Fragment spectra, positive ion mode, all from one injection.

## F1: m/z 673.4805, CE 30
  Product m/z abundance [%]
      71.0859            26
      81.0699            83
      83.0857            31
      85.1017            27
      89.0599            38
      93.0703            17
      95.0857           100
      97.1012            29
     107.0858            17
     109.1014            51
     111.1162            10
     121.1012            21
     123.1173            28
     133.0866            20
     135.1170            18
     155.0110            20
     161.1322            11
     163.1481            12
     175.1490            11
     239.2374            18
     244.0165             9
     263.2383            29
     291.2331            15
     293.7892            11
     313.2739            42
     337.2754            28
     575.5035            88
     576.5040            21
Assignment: C37H70O8P+; most likely C37H69O8P as [M+H]+. No structure assigned. Estimated probability 0.98. Elutes at 416 s.
Peak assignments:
  71.0859 C5H11+
  81.0699 C6H9+
  83.0857 C6H11+
  85.1017 C6H13+
  93.0703 C7H9+
  95.0857 C7H11+
  97.1012 C7H13+
  107.0858 C8H11+
  109.1014 C8H13+
  111.1162 C8H15+
  121.1012 C9H13+
  123.1173 C9H15+
  135.1170 C10H15+
  155.0110 C3H8O5P+
  161.1322 C12H17+
  163.1481 C12H19+
  175.1490 C13H19+
  239.2374 C16H31O+
  263.2383 C18H31O+
  291.2331 C19H31O2+
  313.2739 C19H37O3+
  575.5035 C37H67O4+ loss of H3PO4

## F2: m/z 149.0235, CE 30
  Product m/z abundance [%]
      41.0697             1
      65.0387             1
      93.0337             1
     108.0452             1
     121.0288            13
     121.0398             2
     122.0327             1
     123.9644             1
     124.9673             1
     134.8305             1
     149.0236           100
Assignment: Composition C8H5O3+; not identified further. Possibly formed in the source. Estimated probability 1.00. Elutes at 414 s.
Peak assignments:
  65.0387 C5H5+ loss of C3O3
  93.0337 C6H5O+ loss of C2O2
  121.0288 C7H5O2+ loss of CO
  149.0236 precursor

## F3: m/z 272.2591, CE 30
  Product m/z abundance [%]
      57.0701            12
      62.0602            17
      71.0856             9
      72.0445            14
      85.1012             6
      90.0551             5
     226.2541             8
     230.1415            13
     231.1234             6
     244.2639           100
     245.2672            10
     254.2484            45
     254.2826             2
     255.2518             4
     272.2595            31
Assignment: C16H34NO2+; most likely C16H33NO2 as [M+H]+. No structure assigned. Estimated probability 0.85. Elutes at 417 s.
Peak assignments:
  57.0701 C4H9+
  62.0602 C2H8NO+
  71.0856 C5H11+
  72.0445 C3H6NO+
  85.1012 C6H13+
  90.0551 C3H8NO2+
  226.2541 C15H32N+ loss of CH2O2
  244.2639 C15H34NO+ loss of CO
  254.2484 C16H32NO+ loss of H2O
  272.2595 precursor

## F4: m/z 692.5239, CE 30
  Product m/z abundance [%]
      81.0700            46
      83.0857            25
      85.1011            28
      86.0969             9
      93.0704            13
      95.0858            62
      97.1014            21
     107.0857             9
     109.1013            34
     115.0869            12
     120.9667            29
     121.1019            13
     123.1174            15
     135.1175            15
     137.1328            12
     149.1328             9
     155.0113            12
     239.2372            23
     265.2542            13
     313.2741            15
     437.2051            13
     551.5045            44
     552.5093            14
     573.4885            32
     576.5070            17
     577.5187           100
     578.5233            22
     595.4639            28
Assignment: [M+H]+ of PE 32:0, C37H74NO8P (rule-based lipid annotation). Only the total of carbons and double bonds is known. Elutes at 418 s.
Peak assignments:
  81.0700 C6H9+
  83.0857 C6H11+
  85.1011 C6H13+
  93.0704 C7H9+
  95.0858 C7H11+
  97.1014 C7H13+
  107.0857 C8H11+
  109.1013 C8H13+
  121.1019 C9H13+
  123.1174 C9H15+
  135.1175 C10H15+
  137.1328 C10H17+
  149.1328 C11H17+
  155.0113 C3H8O5P+
  239.2372 C16H31O+
  313.2741 C19H37O3+
  551.5045 C35H67O4+

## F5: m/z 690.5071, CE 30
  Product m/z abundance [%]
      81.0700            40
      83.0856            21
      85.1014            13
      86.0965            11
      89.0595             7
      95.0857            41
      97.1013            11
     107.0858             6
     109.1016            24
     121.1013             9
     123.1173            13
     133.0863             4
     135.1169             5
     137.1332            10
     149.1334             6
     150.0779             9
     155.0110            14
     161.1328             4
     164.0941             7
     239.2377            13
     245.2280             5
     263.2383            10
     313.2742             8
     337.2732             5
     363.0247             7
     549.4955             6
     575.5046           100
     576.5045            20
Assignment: Composition C37H73NO8P+; not identified further. Estimated probability 1.00. Elutes at 417 s.
Peak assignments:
  81.0700 C6H9+
  83.0856 C6H11+
  85.1014 C6H13+
  95.0857 C7H11+
  97.1013 C7H13+
  107.0858 C8H11+
  109.1016 C8H13+
  121.1013 C9H13+
  123.1173 C9H15+
  135.1169 C10H15+
  137.1332 C10H17+
  149.1334 C11H17+
  155.0110 C3H8O5P+
  161.1328 C12H17+
  239.2377 C16H31O+
  263.2383 C18H31O+
  313.2742 C19H37O3+

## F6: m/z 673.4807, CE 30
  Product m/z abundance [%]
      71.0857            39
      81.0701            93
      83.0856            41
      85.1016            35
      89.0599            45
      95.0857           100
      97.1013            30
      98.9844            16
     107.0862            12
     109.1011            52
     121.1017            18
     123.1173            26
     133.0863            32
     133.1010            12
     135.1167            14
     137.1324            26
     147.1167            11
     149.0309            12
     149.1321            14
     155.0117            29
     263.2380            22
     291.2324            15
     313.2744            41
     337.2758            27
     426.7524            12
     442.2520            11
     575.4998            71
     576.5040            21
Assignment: C37H70O8P+; most likely C37H69O8P as [M+H]+. No structure assigned. Estimated probability 0.98. Elutes at 425 s.
Peak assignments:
  71.0857 C5H11+
  81.0701 C6H9+
  83.0856 C6H11+
  85.1016 C6H13+
  95.0857 C7H11+
  97.1013 C7H13+
  98.9844 H4O4P+
  107.0862 C8H11+
  109.1011 C8H13+
  121.1017 C9H13+
  123.1173 C9H15+
  133.1010 C10H13+
  135.1167 C10H15+
  137.1324 C10H17+
  147.1167 C11H15+
  149.1321 C11H17+
  263.2380 C18H31O+
  291.2324 C19H31O2+
  313.2744 C19H37O3+

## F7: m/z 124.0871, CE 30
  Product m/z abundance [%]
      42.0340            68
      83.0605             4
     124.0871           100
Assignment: C6H10N3+; most likely C6H9N3 as [M+H]+. No structure assigned. Estimated probability 0.92. Elutes at 413 s.
Chance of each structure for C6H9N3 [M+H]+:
  2,4,6-trimethyl-1,3,5-triazine, Cc1nc(C)nc(C)n1 (0.43)
  3,3'-Iminobispropanenitrile, N#CCCNCCC#N (0.10)
  2,5-dimethylpyrimidin-4-amine, Cc1ncc(C)c(N)n1 (0.03)
  not listed (0.44)
Peak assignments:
  42.0340 C2H4N+ loss of C4H6N2
  83.0605 C4H7N2+ loss of C2H3N
  124.0871 precursor

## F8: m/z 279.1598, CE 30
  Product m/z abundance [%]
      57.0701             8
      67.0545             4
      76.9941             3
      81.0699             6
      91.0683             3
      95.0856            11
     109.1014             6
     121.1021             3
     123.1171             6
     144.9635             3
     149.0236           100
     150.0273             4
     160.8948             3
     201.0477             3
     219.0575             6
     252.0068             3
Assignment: C16H22O4, [M+H]+: Dibutyl phthalate or an isomer (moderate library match). CCCCOC(=O)c1ccccc1C(=O)OCCCC Could also be Diisobutyl phthalate (CC(C)COC(=O)c1ccccc1C(=O)OCC(C)C). Elutes at 418 s.
Peak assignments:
  57.0701 C4H9+
  67.0545 C5H7+
  81.0699 C6H9+
  95.0856 C7H11+
  109.1014 C8H13+
  121.1021 C9H13+
  123.1171 C9H15+
  149.0236 C8H5O3+

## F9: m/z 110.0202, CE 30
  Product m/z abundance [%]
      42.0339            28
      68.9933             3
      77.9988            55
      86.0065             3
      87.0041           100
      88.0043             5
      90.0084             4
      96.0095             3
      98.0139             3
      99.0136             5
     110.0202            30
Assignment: No annotation. Elutes at 424 s.

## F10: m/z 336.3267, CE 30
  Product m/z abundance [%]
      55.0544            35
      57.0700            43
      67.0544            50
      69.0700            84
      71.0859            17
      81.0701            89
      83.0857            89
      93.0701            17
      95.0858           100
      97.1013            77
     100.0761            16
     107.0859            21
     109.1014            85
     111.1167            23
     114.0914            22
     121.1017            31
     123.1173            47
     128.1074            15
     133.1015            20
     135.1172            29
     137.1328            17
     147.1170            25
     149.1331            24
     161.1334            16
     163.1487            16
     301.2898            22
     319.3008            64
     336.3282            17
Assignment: C22H42NO+; most likely C22H41NO as [M+H]+. No structure assigned. Estimated probability 0.93. Elutes at 420 s.
Peak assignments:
  55.0544 C4H7+
  57.0700 C4H9+
  67.0544 C5H7+
  69.0700 C5H9+
  71.0859 C5H11+
  81.0701 C6H9+
  83.0857 C6H11+
  93.0701 C7H9+
  95.0858 C7H11+
  97.1013 C7H13+
  100.0761 C5H10NO+
  107.0859 C8H11+
  109.1014 C8H13+
  111.1167 C8H15+
  114.0914 C6H12NO+
  121.1017 C9H13+
  123.1173 C9H15+
  128.1074 C7H14NO+
  133.1015 C10H13+
  135.1172 C10H15+
  137.1328 C10H17+
  147.1170 C11H15+
  149.1331 C11H17+
  161.1334 C12H17+
  163.1487 C12H19+
  301.2898 C22H37+ loss of H2O + NH3
  319.3008 C22H39O+ loss of NH3
  336.3282 precursor

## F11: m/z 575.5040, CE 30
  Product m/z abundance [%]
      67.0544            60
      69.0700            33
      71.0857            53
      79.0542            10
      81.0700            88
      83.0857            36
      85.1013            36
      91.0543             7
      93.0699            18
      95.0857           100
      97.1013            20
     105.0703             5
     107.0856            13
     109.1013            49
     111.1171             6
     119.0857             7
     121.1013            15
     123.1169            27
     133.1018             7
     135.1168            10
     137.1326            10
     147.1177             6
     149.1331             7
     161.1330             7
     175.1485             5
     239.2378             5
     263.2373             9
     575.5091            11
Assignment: Composition C37H67O4+; not identified further. Class: Glycerolipids. Estimated probability 1.00. Elutes at 423 s.
Peak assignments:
  67.0544 C5H7+
  69.0700 C5H9+
  71.0857 C5H11+
  79.0542 C6H7+
  81.0700 C6H9+
  83.0857 C6H11+
  85.1013 C6H13+
  91.0543 C7H7+
  93.0699 C7H9+
  95.0857 C7H11+
  97.1013 C7H13+
  105.0703 C8H9+
  107.0856 C8H11+
  109.1013 C8H13+
  111.1171 C8H15+
  119.0857 C9H11+
  121.1013 C9H13+
  123.1169 C9H15+
  133.1018 C10H13+
  135.1168 C10H15+
  137.1326 C10H17+
  147.1177 C11H15+
  149.1331 C11H17+
  161.1330 C12H17+
  175.1485 C13H19+
  239.2378 C16H31O+
  263.2373 C18H31O+
  575.5091 precursor

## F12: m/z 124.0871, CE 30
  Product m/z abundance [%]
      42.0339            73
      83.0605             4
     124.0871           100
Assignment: C6H10N3+; most likely C6H9N3 as [M+H]+. No structure assigned. Estimated probability 0.92. Elutes at 422 s.
Chance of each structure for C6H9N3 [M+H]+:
  2,4,6-trimethyl-1,3,5-triazine, Cc1nc(C)nc(C)n1 (0.43)
  3,3'-Iminobispropanenitrile, N#CCCNCCC#N (0.10)
  2,5-dimethylpyrimidin-4-amine, Cc1ncc(C)c(N)n1 (0.03)
  not listed (0.44)
Peak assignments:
  42.0339 C2H4N+ loss of C4H6N2
  83.0605 C4H7N2+ loss of C2H3N
  124.0871 precursor

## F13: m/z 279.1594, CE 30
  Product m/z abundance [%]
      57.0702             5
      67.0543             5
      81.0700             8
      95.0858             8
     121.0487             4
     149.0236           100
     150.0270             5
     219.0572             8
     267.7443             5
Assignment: [M+H]+, C16H22O4, CCCCOC(=O)c1ccccc1C(=O)OCCCC, Dibutyl phthalate [level 2] Ambiguous: Diisobutyl phthalate (CC(C)COC(=O)c1ccccc1C(=O)OCC(C)C) fits too. Elutes at 427 s.
Peak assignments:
  57.0702 C4H9+
  67.0543 C5H7+
  81.0700 C6H9+
  95.0858 C7H11+
  149.0236 C8H5O3+

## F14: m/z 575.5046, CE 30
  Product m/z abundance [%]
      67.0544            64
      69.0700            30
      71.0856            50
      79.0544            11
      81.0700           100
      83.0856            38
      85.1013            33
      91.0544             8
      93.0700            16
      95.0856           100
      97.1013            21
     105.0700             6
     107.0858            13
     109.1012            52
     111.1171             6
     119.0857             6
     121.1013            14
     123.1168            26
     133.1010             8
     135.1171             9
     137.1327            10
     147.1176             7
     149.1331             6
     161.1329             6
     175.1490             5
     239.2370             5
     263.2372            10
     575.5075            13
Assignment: Composition C37H67O4+; not identified further. Estimated probability 1.00. Elutes at 427 s.
Peak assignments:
  67.0544 C5H7+
  69.0700 C5H9+
  71.0856 C5H11+
  79.0544 C6H7+
  81.0700 C6H9+
  83.0856 C6H11+
  85.1013 C6H13+
  91.0544 C7H7+
  93.0700 C7H9+
  95.0856 C7H11+
  97.1013 C7H13+
  105.0700 C8H9+
  107.0858 C8H11+
  109.1012 C8H13+
  111.1171 C8H15+
  119.0857 C9H11+
  121.1013 C9H13+
  123.1168 C9H15+
  133.1010 C10H13+
  135.1171 C10H15+
  137.1327 C10H17+
  147.1176 C11H15+
  149.1331 C11H17+
  161.1329 C12H17+
  175.1490 C13H19+
  239.2370 C16H31O+
  263.2372 C18H31O+
  575.5075 precursor

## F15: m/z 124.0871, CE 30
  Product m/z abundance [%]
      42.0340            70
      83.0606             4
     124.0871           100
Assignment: C6H10N3+; most likely C6H9N3 as [M+H]+. No structure assigned. Estimated probability 0.92. Elutes at 418 s.
Chance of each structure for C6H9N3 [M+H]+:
  2,4,6-trimethyl-1,3,5-triazine, Cc1nc(C)nc(C)n1 (0.43)
  3,3'-Iminobispropanenitrile, N#CCCNCCC#N (0.10)
  2,5-dimethylpyrimidin-4-amine, Cc1ncc(C)c(N)n1 (0.03)
  not listed (0.44)
Peak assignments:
  42.0340 C2H4N+ loss of C4H6N2
  83.0606 C4H7N2+ loss of C2H3N
  124.0871 precursor

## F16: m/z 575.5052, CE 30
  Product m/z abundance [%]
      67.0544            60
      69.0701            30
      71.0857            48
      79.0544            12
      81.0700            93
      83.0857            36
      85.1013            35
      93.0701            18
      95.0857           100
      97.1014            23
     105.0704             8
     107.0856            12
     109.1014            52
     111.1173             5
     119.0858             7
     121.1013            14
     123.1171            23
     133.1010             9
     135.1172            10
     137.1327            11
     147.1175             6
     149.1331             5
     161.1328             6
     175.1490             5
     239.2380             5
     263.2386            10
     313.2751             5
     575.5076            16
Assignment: Composition C37H67O4+; not identified further. Estimated probability 1.00. Elutes at 415 s.
Peak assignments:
  67.0544 C5H7+
  69.0701 C5H9+
  71.0857 C5H11+
  79.0544 C6H7+
  81.0700 C6H9+
  83.0857 C6H11+
  85.1013 C6H13+
  93.0701 C7H9+
  95.0857 C7H11+
  97.1014 C7H13+
  105.0704 C8H9+
  107.0856 C8H11+
  109.1014 C8H13+
  111.1173 C8H15+
  119.0858 C9H11+
  121.1013 C9H13+
  123.1171 C9H15+
  133.1010 C10H13+
  135.1172 C10H15+
  137.1327 C10H17+
  147.1175 C11H15+
  149.1331 C11H17+
  161.1328 C12H17+
  175.1490 C13H19+
  239.2380 C16H31O+
  313.2751 C19H37O3+
  575.5076 precursor

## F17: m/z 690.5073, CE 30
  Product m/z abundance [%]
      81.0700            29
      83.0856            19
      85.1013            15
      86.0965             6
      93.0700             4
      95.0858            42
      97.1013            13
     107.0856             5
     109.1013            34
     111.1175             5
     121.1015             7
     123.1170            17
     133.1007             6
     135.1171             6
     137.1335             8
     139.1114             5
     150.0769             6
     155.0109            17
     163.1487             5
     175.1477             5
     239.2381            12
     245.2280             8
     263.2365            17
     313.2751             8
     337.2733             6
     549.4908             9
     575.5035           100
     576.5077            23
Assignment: Composition C37H73NO8P+; not identified further. Estimated probability 1.00. Elutes at 422 s.
Peak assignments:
  81.0700 C6H9+
  83.0856 C6H11+
  85.1013 C6H13+
  93.0700 C7H9+
  95.0858 C7H11+
  97.1013 C7H13+
  107.0856 C8H11+
  109.1013 C8H13+
  111.1175 C8H15+
  121.1015 C9H13+
  123.1170 C9H15+
  133.1007 C10H13+
  135.1171 C10H15+
  137.1335 C10H17+
  139.1114 C9H15O+
  150.0769 C5H12NO4+
  155.0109 C3H8O5P+
  163.1487 C12H19+
  175.1477 C13H19+
  239.2381 C16H31O+
  263.2365 C18H31O+
  313.2751 C19H37O3+
  337.2733 C21H37O3+

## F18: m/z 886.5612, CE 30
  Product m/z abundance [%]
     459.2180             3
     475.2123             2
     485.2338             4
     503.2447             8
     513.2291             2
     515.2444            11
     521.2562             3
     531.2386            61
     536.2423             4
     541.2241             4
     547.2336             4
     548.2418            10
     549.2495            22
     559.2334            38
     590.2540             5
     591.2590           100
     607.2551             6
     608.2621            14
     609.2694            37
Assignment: No annotation. Elutes at 414 s.

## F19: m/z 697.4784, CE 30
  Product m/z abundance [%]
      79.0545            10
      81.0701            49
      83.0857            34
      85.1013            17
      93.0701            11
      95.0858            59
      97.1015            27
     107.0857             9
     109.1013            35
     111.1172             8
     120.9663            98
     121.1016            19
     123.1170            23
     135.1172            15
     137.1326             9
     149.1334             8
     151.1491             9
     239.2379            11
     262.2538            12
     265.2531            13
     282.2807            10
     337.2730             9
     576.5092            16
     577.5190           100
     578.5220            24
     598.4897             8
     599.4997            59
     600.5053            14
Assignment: Composition C37H71NaO8P+; not identified further. Another ion of the same compound would help confirm this. Estimated probability 0.96. Elutes at 424 s.
Peak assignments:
  79.0545 C6H7+
  81.0701 C6H9+
  83.0857 C6H11+
  85.1013 C6H13+
  93.0701 C7H9+
  95.0858 C7H11+
  97.1015 C7H13+
  107.0857 C8H11+
  109.1013 C8H13+
  111.1172 C8H15+
  121.1016 C9H13+
  123.1170 C9H15+
  135.1172 C10H15+
  137.1326 C10H17+
  149.1334 C11H17+
  151.1491 C11H19+
  239.2379 C16H31O+
  265.2531 C18H33O+
  577.5190 C35H70NaO4+

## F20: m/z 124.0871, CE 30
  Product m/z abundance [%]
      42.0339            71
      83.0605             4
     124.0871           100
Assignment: C6H10N3+; most likely C6H9N3 as [M+H]+. No structure assigned. Estimated probability 0.92. Elutes at 426 s.
Chance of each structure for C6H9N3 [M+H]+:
  2,4,6-trimethyl-1,3,5-triazine, Cc1nc(C)nc(C)n1 (0.43)
  3,3'-Iminobispropanenitrile, N#CCCNCCC#N (0.10)
  2,5-dimethylpyrimidin-4-amine, Cc1ncc(C)c(N)n1 (0.03)
  not listed (0.44)
Peak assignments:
  42.0339 C2H4N+ loss of C4H6N2
  83.0605 C4H7N2+ loss of C2H3N
  124.0871 precursor

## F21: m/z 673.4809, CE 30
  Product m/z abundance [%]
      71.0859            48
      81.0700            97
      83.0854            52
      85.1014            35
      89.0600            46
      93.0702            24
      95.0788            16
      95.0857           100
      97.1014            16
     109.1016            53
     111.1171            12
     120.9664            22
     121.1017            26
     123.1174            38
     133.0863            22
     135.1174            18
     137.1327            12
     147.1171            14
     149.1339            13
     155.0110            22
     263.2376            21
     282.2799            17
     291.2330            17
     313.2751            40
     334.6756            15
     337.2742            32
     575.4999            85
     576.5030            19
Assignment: C37H70O8P+; most likely C37H69O8P as [M+H]+. No structure assigned. Estimated probability 0.97. Elutes at 421 s.
Peak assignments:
  71.0859 C5H11+
  81.0700 C6H9+
  83.0854 C6H11+
  85.1014 C6H13+
  93.0702 C7H9+
  95.0857 C7H11+
  97.1014 C7H13+
  109.1016 C8H13+
  111.1171 C8H15+
  121.1017 C9H13+
  123.1174 C9H15+
  135.1174 C10H15+
  137.1327 C10H17+
  147.1171 C11H15+
  155.0110 C3H8O5P+
  263.2376 C18H31O+
  291.2330 C19H31O2+
  313.2751 C19H37O3+
  337.2742 C21H37O3+

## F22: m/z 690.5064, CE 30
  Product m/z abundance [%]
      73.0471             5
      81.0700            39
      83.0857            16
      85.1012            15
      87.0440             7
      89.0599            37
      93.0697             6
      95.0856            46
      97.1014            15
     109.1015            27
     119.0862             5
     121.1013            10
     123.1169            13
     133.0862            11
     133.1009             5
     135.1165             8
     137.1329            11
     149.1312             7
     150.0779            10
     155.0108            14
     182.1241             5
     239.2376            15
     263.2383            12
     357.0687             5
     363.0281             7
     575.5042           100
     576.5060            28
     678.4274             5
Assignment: Composition C37H73NO8P+; not identified further. Class: Glycerophospholipids. Estimated probability 1.00. Elutes at 427 s.
Peak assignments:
  81.0700 C6H9+
  83.0857 C6H11+
  85.1012 C6H13+
  87.0440 C4H7O2+
  93.0697 C7H9+
  95.0856 C7H11+
  97.1014 C7H13+
  109.1015 C8H13+
  119.0862 C9H11+
  121.1013 C9H13+
  123.1169 C9H15+
  133.1009 C10H13+
  135.1165 C10H15+
  137.1329 C10H17+
  155.0108 C3H8O5P+
  239.2376 C16H31O+
  263.2383 C18H31O+

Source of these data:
Acquired on: Thermo Orbitrap Exploris 120
Material: sterilized milk culture
Method: positive ion mode
Treatment: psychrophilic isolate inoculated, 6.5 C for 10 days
Group: psychrophile
Strain: isolate D73
This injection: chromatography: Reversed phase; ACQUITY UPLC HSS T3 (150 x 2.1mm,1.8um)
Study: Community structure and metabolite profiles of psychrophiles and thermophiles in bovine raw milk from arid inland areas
